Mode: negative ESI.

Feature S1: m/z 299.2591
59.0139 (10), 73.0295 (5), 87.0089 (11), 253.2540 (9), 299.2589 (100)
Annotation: Composition C18H35O3-; not identified further. Confidence 0.97. RT = 220 s Collision energy 30.
Peaks: 299.2589 C18H35O3- precursor; 253.2540 C17H33O-; 87.0089 C3H3O3-; 73.0295 C3H5O2-; 59.0139 C2H3O2-

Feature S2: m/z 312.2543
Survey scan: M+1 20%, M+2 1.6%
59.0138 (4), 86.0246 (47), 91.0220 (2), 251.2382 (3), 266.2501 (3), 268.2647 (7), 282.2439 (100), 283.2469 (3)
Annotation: Composition C18H34NO3-; not identified further. Confidence 0.90. RT = 221 s Collision energy 30.
Peaks: 282.2439 C17H32NO2-; 268.2647 C17H34NO-; 86.0246 C3H4NO2-

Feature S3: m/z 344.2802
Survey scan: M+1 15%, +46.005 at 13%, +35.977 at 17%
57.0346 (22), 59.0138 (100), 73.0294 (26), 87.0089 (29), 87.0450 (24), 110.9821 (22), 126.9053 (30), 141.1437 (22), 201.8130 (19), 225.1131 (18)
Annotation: Composition C19H38NO4-; not identified further. Confidence 0.95. RT = 221 s Collision energy 30.
Peaks: 87.0450 C4H7O2-; 87.0089 C3H3O3-; 73.0294 C3H5O2-; 59.0138 C2H3O2-; 57.0346 C3H5O-

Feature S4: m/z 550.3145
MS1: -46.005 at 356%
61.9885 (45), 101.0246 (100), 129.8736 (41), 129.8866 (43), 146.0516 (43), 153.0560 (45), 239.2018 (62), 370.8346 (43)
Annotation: Composition C26H49NO9P-; not identified further. This ion alone may not settle the call. Confidence 0.95. RT = 222 s Collision energy 30.
Peaks: 239.2018 C15H27O2-; 153.0560 C8H9O3-; 101.0246 C4H5O3-

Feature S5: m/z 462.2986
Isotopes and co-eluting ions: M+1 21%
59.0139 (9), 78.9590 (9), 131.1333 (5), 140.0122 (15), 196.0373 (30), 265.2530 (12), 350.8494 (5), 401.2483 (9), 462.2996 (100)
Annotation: Composition C23H45NO6P-; not identified further. Likely class: Glycerophospholipids. Confidence 0.99. RT = 225 s Collision energy 30.
Peaks: 462.2996 C23H45NO6P- precursor; 265.2530 C18H33O-; 196.0373 C5H11NO5P-; 140.0122 C2H7NO4P-; 78.9590 O3P-; 59.0139 C2H3O2-

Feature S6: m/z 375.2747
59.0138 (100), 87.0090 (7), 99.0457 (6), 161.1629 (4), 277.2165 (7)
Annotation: Composition C20H39O6-; not identified further. Confidence 0.98. RT = 227 s Collision energy 30.
Peaks: 277.2165 C18H29O2-; 99.0457 C5H7O2-; 87.0090 C3H3O3-; 59.0138 C2H3O2-

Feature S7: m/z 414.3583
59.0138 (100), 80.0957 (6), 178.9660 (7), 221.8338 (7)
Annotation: Composition C24H48NO4-; not identified further. Confidence 0.93. RT = 231 s Collision energy 30.
Peaks: 59.0138 C2H3O2-

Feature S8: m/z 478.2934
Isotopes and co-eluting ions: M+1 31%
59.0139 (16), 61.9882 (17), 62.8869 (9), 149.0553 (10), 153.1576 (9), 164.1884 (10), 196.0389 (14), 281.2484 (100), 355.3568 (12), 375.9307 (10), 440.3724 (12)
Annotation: LPE 18:1, C23H46NO7P, [M-H]-; lysophosphatidylethanolamine by its class-specific fragments. Double-bond position and branching are not determined. RT = 237 s Collision energy 30.
Peaks: 281.2484 C18H33O2-; 196.0389 C5H11NO5P-; 59.0139 C2H3O2-

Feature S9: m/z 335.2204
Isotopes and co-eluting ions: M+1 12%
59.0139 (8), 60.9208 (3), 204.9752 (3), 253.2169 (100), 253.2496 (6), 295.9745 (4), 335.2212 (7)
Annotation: Composition C18H32NaO4-; not identified further. This ion alone may not settle the call. Confidence 0.92. RT = 241 s Collision energy 30.
Peaks: 335.2212 C18H32NaO4- precursor; 253.2169 C16H29O2-; 59.0139 C2H3O2-

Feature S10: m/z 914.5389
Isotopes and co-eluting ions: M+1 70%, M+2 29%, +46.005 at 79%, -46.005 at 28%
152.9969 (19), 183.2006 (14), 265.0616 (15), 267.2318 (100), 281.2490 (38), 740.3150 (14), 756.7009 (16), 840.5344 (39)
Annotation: No annotation. RT = 242 s Collision energy 30.

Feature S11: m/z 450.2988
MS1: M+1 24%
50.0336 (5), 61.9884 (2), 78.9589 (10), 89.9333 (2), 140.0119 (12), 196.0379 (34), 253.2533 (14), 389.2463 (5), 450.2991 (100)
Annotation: Composition C22H45NO6P-; not identified further. Confidence 1.00. RT = 243 s Collision energy 30.
Peaks: 450.2991 C22H45NO6P- precursor; 389.2463 C20H38O5P-; 253.2533 C17H33O-; 196.0379 C5H11NO5P-; 140.0119 C2H7NO4P-; 78.9589 O3P-

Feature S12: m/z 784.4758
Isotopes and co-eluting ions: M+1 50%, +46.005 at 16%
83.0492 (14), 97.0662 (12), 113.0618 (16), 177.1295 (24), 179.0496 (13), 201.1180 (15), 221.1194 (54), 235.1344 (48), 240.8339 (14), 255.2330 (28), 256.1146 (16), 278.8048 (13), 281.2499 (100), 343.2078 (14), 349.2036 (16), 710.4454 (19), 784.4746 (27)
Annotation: Unknown. RT = 245 s Collision energy 30.

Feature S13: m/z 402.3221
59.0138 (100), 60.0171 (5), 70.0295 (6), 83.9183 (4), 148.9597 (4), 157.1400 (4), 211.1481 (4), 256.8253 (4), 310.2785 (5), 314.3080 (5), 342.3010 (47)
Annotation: Composition C22H44NO5-; not identified further. Confidence 0.95. RT = 246 s Collision energy 30.
Peaks: 342.3010 C20H40NO3-; 70.0295 C3H4NO-; 59.0138 C2H3O2-

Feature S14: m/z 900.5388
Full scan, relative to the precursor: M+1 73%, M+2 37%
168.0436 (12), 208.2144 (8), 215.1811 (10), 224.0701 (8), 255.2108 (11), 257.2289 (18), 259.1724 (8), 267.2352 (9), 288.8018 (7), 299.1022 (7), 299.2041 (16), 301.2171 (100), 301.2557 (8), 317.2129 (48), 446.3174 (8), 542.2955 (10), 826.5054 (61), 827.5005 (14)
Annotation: Lipid PC 40:10;O (C48H76NO9P, [M+CH3COO]-); chains and positions are not fixed. Confidence 0.93. RT = 250 s Collision energy 30.
Peaks: 317.2129 C20H29O3-; 301.2171 C20H29O2-; 255.2108 C19H27-; 224.0701 C7H15NO5P-; 215.1811 C16H23-; 168.0436 C4H11NO4P-

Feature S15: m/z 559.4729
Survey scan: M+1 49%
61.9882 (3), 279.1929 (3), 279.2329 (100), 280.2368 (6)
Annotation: Composition C36H63O4-; not identified further. Confidence 0.99. RT = 255 s Collision energy 30.
Peaks: 279.2329 C18H31O2-

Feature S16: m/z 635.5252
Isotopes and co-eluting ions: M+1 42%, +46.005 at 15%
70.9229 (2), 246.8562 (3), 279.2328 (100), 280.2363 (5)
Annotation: Composition C39H71O6-; not identified further. Likely class: Glycerolipids. Confidence 0.93. RT = 255 s Collision energy 30.
Peaks: 279.2328 C18H31O2-

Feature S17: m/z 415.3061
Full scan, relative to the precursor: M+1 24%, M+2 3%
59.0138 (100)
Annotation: Composition C23H43O6-; not identified further. Confidence 0.97. RT = 257 s Collision energy 30.
Peaks: 59.0138 C2H3O2-

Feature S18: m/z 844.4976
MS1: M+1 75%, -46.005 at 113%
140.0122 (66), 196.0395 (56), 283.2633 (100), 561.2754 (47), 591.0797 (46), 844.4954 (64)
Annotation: Unassigned. RT = 271 s Collision energy 30.

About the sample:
Species: Caenorhabditis elegans
Instrument: Thermo Orbitrap ID-X Tribrid
This injection: material: whole worms (day 1 adults); medium: NGM plates with OP50, 51 mM NaCl; genotype: wild type; time: day 1 adult; method: negative mode lipidomics, C18; sample source: C.Elegans tissue
Dataset: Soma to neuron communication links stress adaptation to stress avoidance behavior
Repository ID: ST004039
